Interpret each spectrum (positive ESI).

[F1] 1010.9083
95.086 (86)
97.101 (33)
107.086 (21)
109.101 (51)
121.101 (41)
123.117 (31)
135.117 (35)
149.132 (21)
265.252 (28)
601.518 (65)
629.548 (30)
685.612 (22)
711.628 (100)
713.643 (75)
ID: triacylglycerol; TG 62:5; C65H116O6; [M+NH4]+. Only the total of carbons and double bonds is known. tR 72.2 min.
Assigned peaks: 95.086 C7H11+; 97.101 C7H13+; 107.086 C8H11+; 109.101 C8H13+; 121.101 C9H13+; 123.117 C9H15+; 135.117 C10H15+; 149.132 C11H17+; 265.252 C18H33O+; 601.518 C39H69O4+; 629.548 C41H73O4+; 685.612 C45H81O4+; 711.628 C47H83O4+; 713.643 C47H85O4+

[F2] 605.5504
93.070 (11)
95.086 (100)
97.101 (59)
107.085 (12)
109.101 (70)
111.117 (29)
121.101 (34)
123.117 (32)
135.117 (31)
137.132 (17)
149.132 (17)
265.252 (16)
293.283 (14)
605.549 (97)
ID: Ion formula C39H73O4+; adduct and structure open. tR 72.3 min.
Assigned peaks: 93.070 C7H9+; 95.086 C7H11+; 97.101 C7H13+; 107.085 C8H11+; 109.101 C8H13+; 111.117 C8H15+; 121.101 C9H13+; 123.117 C9H15+; 135.117 C10H15+; 137.132 C10H17+; 149.132 C11H17+; 265.252 C18H33O+; 293.283 C20H37O+; 605.549 C39H73O4+ (precursor)

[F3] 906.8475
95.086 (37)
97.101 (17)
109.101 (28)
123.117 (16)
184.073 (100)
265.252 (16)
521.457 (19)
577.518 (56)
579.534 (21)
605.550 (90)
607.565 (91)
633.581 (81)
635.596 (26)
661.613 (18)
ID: triacylglycerol; TG 54:1; C57H108O6; [M+NH4]+. tR 72.3 min.
Assigned peaks: 95.086 C7H11+; 97.101 C7H13+; 109.101 C8H13+; 123.117 C9H15+; 265.252 C18H33O+; 521.457 C33H61O4+; 577.518 C37H69O4+; 579.534 C37H71O4+; 605.550 C39H73O4+; 607.565 C39H75O4+; 633.581 C41H77O4+; 635.596 C41H79O4+; 661.613 C43H81O4+

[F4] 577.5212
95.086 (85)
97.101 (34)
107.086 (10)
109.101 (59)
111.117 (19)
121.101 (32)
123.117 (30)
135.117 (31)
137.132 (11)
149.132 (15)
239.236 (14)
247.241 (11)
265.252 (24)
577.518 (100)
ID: Ion formula C37H69O4+; adduct and structure open. tR 72.5 min.
Assigned peaks: 95.086 C7H11+; 97.101 C7H13+; 107.086 C8H11+; 109.101 C8H13+; 111.117 C8H15+; 121.101 C9H13+; 123.117 C9H15+; 135.117 C10H15+; 137.132 C10H17+; 149.132 C11H17+; 239.236 C16H31O+; 247.241 C18H31+; 265.252 C18H33O+; 577.518 C37H69O4+ (precursor)

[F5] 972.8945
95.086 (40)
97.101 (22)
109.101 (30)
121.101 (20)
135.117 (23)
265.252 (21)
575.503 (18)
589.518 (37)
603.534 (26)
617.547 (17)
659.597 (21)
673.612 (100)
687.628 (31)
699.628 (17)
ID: Level 3: TG 59:3 | C62H114O6 | [M+NH4]+. tR 72.5 min.
Assigned peaks: 95.086 C7H11+; 97.101 C7H13+; 109.101 C8H13+; 121.101 C9H13+; 135.117 C10H15+; 265.252 C18H33O+; 575.503 C37H67O4+; 589.518 C38H69O4+; 603.534 C39H71O4+; 617.547 C40H73O4+; 659.597 C43H79O4+; 673.612 C44H81O4+; 687.628 C45H83O4+; 699.628 C46H83O4+

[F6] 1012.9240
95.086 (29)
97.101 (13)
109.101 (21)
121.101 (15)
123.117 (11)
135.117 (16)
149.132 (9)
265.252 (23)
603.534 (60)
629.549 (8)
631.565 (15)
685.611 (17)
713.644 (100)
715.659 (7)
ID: Lipid: TG 62:4 (C65H118O6, [M+NH4]+). Only the total of carbons and double bonds is known. tR 72.7 min.
Assigned peaks: 95.086 C7H11+; 97.101 C7H13+; 109.101 C8H13+; 121.101 C9H13+; 123.117 C9H15+; 135.117 C10H15+; 149.132 C11H17+; 265.252 C18H33O+; 603.534 C39H71O4+; 629.549 C41H73O4+; 631.565 C41H75O4+; 685.611 C45H81O4+; 713.644 C47H85O4+; 715.659 C47H87O4+

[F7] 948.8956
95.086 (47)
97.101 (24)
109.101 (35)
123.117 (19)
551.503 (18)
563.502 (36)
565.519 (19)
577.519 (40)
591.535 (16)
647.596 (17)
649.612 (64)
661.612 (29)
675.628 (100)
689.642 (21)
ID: [M+NH4]+ of TG 57:1, C60H114O6 (rule-based lipid annotation). tR 73.0 min.
Assigned peaks: 95.086 C7H11+; 97.101 C7H13+; 109.101 C8H13+; 123.117 C9H15+; 551.503 C35H67O4+; 563.502 C36H67O4+; 565.519 C36H69O4+; 577.519 C37H69O4+; 591.535 C38H71O4+; 647.596 C42H79O4+; 649.612 C42H81O4+; 661.612 C43H81O4+; 675.628 C44H83O4+; 689.642 C45H85O4+

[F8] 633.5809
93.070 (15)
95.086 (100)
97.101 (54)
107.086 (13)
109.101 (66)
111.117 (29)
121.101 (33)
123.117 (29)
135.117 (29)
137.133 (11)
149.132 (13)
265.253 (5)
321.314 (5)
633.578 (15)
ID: Tentative composition C41H77O4+. tR 73.0 min.
Assigned peaks: 93.070 C7H9+; 95.086 C7H11+; 97.101 C7H13+; 107.086 C8H11+; 109.101 C8H13+; 111.117 C8H15+; 121.101 C9H13+; 123.117 C9H15+; 135.117 C10H15+; 137.133 C10H17+; 149.132 C11H17+; 265.253 C18H33O+; 321.314 C22H41O+; 633.578 C41H77O4+ (precursor)

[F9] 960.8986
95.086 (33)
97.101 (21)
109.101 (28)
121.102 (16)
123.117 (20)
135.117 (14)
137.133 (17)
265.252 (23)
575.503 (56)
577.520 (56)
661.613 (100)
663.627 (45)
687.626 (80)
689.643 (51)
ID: Level 3: TG 58:2 | C61H114O6 | [M+NH4]+. Only the total of carbons and double bonds is known. tR 73.0 min.
Assigned peaks: 95.086 C7H11+; 97.101 C7H13+; 109.101 C8H13+; 121.102 C9H13+; 123.117 C9H15+; 135.117 C10H15+; 137.133 C10H17+; 265.252 C18H33O+; 575.503 C37H67O4+; 577.520 C37H69O4+; 661.613 C43H81O4+; 663.627 C43H83O4+; 687.626 C45H83O4+; 689.643 C45H85O4+

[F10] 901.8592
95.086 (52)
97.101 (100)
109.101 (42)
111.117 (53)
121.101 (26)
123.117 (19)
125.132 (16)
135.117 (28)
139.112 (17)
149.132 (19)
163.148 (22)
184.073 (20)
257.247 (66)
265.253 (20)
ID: Tentative composition C59H113O5+. tR 73.1 min.
Assigned peaks: 95.086 C7H11+; 97.101 C7H13+; 109.101 C8H13+; 111.117 C8H15+; 121.101 C9H13+; 123.117 C9H15+; 125.132 C9H17+; 135.117 C10H15+; 139.112 C9H15O+; 149.132 C11H17+; 163.148 C12H19+; 184.073 C9H12O4+•; 257.247 C16H33O2+; 265.253 C18H33O+

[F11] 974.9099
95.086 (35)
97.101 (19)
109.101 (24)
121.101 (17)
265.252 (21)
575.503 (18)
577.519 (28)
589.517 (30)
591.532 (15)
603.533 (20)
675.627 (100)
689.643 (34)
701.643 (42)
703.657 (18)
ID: triacylglycerol; TG 59:2; C62H116O6; [M+NH4]+. Sum composition; the individual chains are not resolved. tR 73.1 min.
Assigned peaks: 95.086 C7H11+; 97.101 C7H13+; 109.101 C8H13+; 121.101 C9H13+; 265.252 C18H33O+; 575.503 C37H67O4+; 577.519 C37H69O4+; 589.517 C38H69O4+; 603.533 C39H71O4+; 675.627 C44H83O4+; 689.643 C45H85O4+; 701.643 C46H85O4+; 703.657 C46H87O4+

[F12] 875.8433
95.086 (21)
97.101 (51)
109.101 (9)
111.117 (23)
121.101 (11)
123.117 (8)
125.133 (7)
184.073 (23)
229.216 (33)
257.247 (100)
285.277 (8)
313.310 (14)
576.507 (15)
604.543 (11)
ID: Likely formula C57H110O5 ([M+H]+, ion C57H111O5+). tR 73.1 min.
Assigned peaks: 95.086 C7H11+; 97.101 C7H13+; 109.101 C8H13+; 111.117 C8H15+; 121.101 C9H13+; 123.117 C9H15+; 125.133 C9H17+; 184.073 C9H12O4+•; 229.216 C14H29O2+; 257.247 C16H33O2+; 313.310 C20H41O2+; 604.543 C39H72O4+•

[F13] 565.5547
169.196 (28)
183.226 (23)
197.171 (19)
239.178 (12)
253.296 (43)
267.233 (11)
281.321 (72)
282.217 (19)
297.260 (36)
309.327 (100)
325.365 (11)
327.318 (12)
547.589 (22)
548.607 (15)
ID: Unknown. tR 73.2 min.

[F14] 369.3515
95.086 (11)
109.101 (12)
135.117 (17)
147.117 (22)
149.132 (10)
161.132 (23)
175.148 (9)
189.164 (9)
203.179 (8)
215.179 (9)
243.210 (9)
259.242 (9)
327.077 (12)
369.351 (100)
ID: Ion formula C27H45+; adduct and structure open. tR 73.5 min.
Assigned peaks: 95.086 C7H11+; 109.101 C8H13+; 135.117 C10H15+; 147.117 C11H15+; 149.132 C11H17+; 161.132 C12H17+; 175.148 C13H19+; 189.164 C14H21+; 203.179 C15H23+; 215.179 C16H23+; 243.210 C18H27+; 259.242 C19H31+; 369.351 C27H45+ (precursor)

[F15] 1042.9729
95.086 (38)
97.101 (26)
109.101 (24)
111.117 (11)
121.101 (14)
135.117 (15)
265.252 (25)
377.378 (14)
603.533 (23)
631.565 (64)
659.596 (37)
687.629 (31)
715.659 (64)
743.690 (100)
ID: Tentative composition C67H128NO6+. tR 73.7 min.
Assigned peaks: 95.086 C7H11+; 97.101 C7H13+; 109.101 C8H13+; 111.117 C8H15+; 121.101 C9H13+; 135.117 C10H15+; 265.252 C18H33O+; 377.378 C26H49O+; 603.533 C39H71O4+; 631.565 C41H75O4+; 659.596 C43H79O4+; 687.629 C45H83O4+; 715.659 C47H87O4+; 743.690 C49H91O4+

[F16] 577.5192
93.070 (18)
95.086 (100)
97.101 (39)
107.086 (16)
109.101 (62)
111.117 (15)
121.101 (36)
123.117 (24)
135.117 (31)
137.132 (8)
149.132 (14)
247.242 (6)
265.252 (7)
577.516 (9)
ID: Ion formula C37H69O4+; adduct and structure open. tR 73.8 min.
Assigned peaks: 93.070 C7H9+; 95.086 C7H11+; 97.101 C7H13+; 107.086 C8H11+; 109.101 C8H13+; 111.117 C8H15+; 121.101 C9H13+; 123.117 C9H15+; 135.117 C10H15+; 137.132 C10H17+; 149.132 C11H17+; 247.242 C18H31+; 265.252 C18H33O+; 577.516 C37H69O4+ (precursor)

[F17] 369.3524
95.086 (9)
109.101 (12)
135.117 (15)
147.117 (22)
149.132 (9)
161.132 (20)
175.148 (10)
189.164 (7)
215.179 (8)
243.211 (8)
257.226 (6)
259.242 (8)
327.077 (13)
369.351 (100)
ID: Ion formula C27H45+; adduct and structure open. Likely class: Steroids and steroid derivatives. tR 74.5 min.
Assigned peaks: 95.086 C7H11+; 109.101 C8H13+; 135.117 C10H15+; 147.117 C11H15+; 149.132 C11H17+; 161.132 C12H17+; 175.148 C13H19+; 189.164 C14H21+; 215.179 C16H23+; 243.211 C18H27+; 257.226 C19H29+; 259.242 C19H31+; 369.351 C27H45+ (precursor)

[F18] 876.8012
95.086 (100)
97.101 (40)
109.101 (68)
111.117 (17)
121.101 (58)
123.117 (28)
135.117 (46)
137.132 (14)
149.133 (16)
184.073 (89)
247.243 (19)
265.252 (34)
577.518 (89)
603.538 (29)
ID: triacylglycerol; TG 52:2; C55H102O6; [M+NH4]+. tR 74.5 min.
Assigned peaks: 95.086 C7H11+; 97.101 C7H13+; 109.101 C8H13+; 111.117 C8H15+; 121.101 C9H13+; 123.117 C9H15+; 135.117 C10H15+; 137.132 C10H17+; 149.133 C11H17+; 247.243 C18H31+; 265.252 C18H33O+; 577.518 C37H69O4+

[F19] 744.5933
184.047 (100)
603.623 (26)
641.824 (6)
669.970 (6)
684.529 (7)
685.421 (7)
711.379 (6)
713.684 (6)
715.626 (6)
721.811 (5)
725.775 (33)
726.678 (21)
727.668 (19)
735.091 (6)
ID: Unassigned. tR 75.1 min.

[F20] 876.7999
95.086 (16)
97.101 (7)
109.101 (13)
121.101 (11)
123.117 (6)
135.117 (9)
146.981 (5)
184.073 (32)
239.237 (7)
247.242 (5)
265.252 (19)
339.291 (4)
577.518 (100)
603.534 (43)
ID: [M+NH4]+ of TG 52:2, C55H102O6 (rule-based lipid annotation). Only the total of carbons and double bonds is known. tR 75.5 min.
Assigned peaks: 95.086 C7H11+; 97.101 C7H13+; 109.101 C8H13+; 121.101 C9H13+; 123.117 C9H15+; 135.117 C10H15+; 239.237 C16H31O+; 247.242 C18H31+; 265.252 C18H33O+; 339.291 C21H39O3+; 577.518 C37H69O4+; 603.534 C39H71O4+

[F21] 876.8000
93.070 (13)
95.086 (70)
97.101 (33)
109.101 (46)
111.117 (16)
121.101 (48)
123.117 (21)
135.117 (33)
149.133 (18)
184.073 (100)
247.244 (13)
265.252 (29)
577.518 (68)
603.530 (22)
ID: triacylglycerol; TG 52:2; C55H102O6; [M+NH4]+. tR 76.6 min.
Assigned peaks: 93.070 C7H9+; 95.086 C7H11+; 97.101 C7H13+; 109.101 C8H13+; 111.117 C8H15+; 121.101 C9H13+; 123.117 C9H15+; 135.117 C10H15+; 149.133 C11H17+; 265.252 C18H33O+; 577.518 C37H69O4+

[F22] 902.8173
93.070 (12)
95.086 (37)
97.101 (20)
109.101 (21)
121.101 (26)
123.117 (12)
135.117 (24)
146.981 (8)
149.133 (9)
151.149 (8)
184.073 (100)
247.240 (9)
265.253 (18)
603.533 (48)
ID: Lipid: TG 54:3 (C57H104O6, [M+NH4]+). Sum composition; the individual chains are not resolved. tR 76.9 min.
Assigned peaks: 93.070 C7H9+; 95.086 C7H11+; 97.101 C7H13+; 109.101 C8H13+; 121.101 C9H13+; 123.117 C9H15+; 135.117 C10H15+; 149.133 C11H17+; 151.149 C11H19+; 265.253 C18H33O+; 603.533 C39H71O4+

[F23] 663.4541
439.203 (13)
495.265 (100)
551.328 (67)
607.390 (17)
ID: [M+H]+ of Tris(2,4-di-tert-butylphenyl)phosphate (C42H63O4P); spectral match. CC(C)(C)c1ccc(OP(=O)(Oc2ccc(C(C)(C)C)cc2C(C)(C)C)Oc2ccc(C(C)(C)C)cc2C(C)(C)C)c(C(C)(C)C)c1 No standard was run, so an isomer is possible. tR 77.1 min.
Assigned peaks: 439.203 C26H32O4P+; 495.265 C30H40O4P+; 551.328 C34H48O4P+; 607.390 C38H56O4P+ loss of C4H8

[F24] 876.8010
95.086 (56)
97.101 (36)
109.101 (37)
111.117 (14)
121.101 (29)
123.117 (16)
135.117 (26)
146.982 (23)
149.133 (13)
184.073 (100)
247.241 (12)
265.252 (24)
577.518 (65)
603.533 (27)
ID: triacylglycerol; TG 52:2; C55H102O6; [M+NH4]+. tR 77.7 min.
Assigned peaks: 95.086 C7H11+; 97.101 C7H13+; 109.101 C8H13+; 111.117 C8H15+; 121.101 C9H13+; 123.117 C9H15+; 135.117 C10H15+; 149.133 C11H17+; 247.241 C18H31+; 265.252 C18H33O+; 577.518 C37H69O4+; 603.533 C39H71O4+

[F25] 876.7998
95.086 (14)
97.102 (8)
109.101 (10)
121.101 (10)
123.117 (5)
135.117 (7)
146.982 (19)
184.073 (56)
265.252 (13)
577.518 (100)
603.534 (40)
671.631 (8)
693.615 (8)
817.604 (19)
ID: [M+NH4]+ of TG 52:2, C55H102O6 (rule-based lipid annotation). tR 79.8 min.
Assigned peaks: 95.086 C7H11+; 97.102 C7H13+; 109.101 C8H13+; 121.101 C9H13+; 123.117 C9H15+; 135.117 C10H15+; 265.252 C18H33O+; 577.518 C37H69O4+; 603.534 C39H71O4+; 671.631 C45H83O3+

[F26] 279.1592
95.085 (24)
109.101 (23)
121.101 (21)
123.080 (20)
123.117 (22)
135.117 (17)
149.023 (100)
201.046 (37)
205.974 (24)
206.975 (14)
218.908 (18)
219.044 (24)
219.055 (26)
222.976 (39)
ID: Ion formula C16H23O4+; adduct and structure open. tR 81.7 min.
Structure candidates for C16H22O4 [M+H]+, most likely first: Dibutyl phthalate, CCCCOC(=O)c1ccccc1C(=O)OCCCC, p=0.07; Octyl hydrogen phthalate, CCCCCCCCOC(=O)c1ccccc1C(=O)O, p=0.03; not listed, p=0.90
Assigned peaks: 95.085 C7H11+; 109.101 C8H13+; 121.101 C9H13+; 123.080 C8H11O+; 123.117 C9H15+; 135.117 C10H15+; 149.023 C8H5O3+

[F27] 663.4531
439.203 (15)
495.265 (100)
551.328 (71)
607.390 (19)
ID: Level 2: Tris(2,4-di-tert-butylphenyl)phosphate | C42H63O4P | [M+H]+ | CC(C)(C)c1ccc(OP(=O)(Oc2ccc(C(C)(C)C)cc2C(C)(C)C)Oc2ccc(C(C)(C)C)cc2C(C)(C)C)c(C(C)(C)C)c1 Stereochemistry is not determined. tR 89.0 min.
Assigned peaks: 439.203 C26H32O4P+; 495.265 C30H40O4P+; 551.328 C34H48O4P+; 607.390 C38H56O4P+ loss of C4H8

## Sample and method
Species: Homo sapiens
Instrument: LTQ Orbitrap Velos
Preparation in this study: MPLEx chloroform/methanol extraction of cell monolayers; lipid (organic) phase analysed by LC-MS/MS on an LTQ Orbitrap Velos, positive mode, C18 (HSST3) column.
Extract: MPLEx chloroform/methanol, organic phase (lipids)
Material: cultured lung cells, lipid extract
Time: 36 h
Method: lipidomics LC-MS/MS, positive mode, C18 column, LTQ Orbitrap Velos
Strain: Calu-3
Treatment: mock infection
Data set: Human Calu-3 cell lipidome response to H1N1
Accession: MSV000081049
